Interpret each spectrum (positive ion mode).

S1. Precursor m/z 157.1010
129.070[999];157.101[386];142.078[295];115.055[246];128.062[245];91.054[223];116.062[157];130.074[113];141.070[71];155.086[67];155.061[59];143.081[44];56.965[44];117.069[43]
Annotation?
The ion is C12H13+. Observed at 16.5 min.
Assigned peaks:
  91.054 = C7H7+ loss of C5H6
  115.055 = C9H7+ loss of C3H6
  116.062 = C9H8+•
  117.069 = C9H9+ loss of C3H4
  128.062 = C10H8+•
  129.070 = C10H9+ loss of C2H4
  141.070 = C11H9+ loss of CH4
  142.078 = C11H10+•
  157.101 = C12H13+ precursor

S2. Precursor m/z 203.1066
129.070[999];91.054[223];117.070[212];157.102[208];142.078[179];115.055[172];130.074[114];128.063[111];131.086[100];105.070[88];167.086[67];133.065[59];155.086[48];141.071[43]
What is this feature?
The ion is C13H15O2+. Observed at 16.5 min.
Assigned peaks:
  91.054 = C7H7+
  105.070 = C8H9+ loss of C5H6O2
  115.055 = C9H7+ loss of C4H8O2
  117.070 = C9H9+ loss of C4H6O2
  128.063 = C10H8+•
  129.070 = C10H9+ loss of C3H6O2
  131.086 = C10H11+ loss of C3H4O2
  133.065 = C9H9O+ loss of C4H6O
  141.071 = C11H9+ loss of C2H6O2
  142.078 = C11H10+•
  155.086 = C12H11+ loss of CH4O2
  157.102 = C12H13+ loss of CH2O2
  167.086 = C13H11+ loss of 2 H2O

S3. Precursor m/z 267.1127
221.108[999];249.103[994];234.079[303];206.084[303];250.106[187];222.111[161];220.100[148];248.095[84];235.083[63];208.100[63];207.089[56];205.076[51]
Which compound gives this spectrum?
C16H15N2O2+; most likely C16H14N2O2 as [M+H]+. No structure assigned. Observed at 16.6 min.
Assigned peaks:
  205.076 = C14H9N2+ loss of C2H6O2
  206.084 = C14H10N2+•
  220.100 = C15H12N2+•
  221.108 = C15H13N2+ loss of CH2O2
  234.079 = C15H10N2O+•
  249.103 = C16H13N2O+ loss of H2O

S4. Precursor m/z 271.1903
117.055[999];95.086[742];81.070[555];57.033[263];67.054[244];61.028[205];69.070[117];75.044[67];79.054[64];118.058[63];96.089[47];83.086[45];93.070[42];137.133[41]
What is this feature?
C15H27O4+; most likely C15H26O4 as [M+H]+. No structure assigned. Observed at 16.7 min.
Assigned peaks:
  57.033 = C3H5O+
  61.028 = C2H5O2+
  67.054 = C5H7+
  69.070 = C5H9+
  75.044 = C3H7O2+
  79.054 = C6H7+
  81.070 = C6H9+
  83.086 = C6H11+
  93.070 = C7H9+
  95.086 = C7H11+
  117.055 = C5H9O3+
  137.133 = C10H17+

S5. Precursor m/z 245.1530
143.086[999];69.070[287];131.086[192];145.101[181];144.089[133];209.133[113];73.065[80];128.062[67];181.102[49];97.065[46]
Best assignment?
The ion is C16H21O2+. Observed at 16.8 min.
Assigned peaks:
  69.070 = C5H9+
  73.065 = C4H9O+
  97.065 = C6H9O+
  131.086 = C10H11+
  143.086 = C11H11+
  145.101 = C11H13+
  181.102 = C14H13+ loss of C2H8O2
  209.133 = C16H17+ loss of 2 H2O

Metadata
Source: Pseudomonas aurantiaca
Acquired on: maXis
Preparation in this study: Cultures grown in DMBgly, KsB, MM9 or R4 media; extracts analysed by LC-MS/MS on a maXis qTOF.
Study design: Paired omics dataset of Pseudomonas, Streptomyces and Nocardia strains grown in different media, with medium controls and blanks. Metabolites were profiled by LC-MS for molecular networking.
Sample: strain: PB-St2; medium: KsB
Study: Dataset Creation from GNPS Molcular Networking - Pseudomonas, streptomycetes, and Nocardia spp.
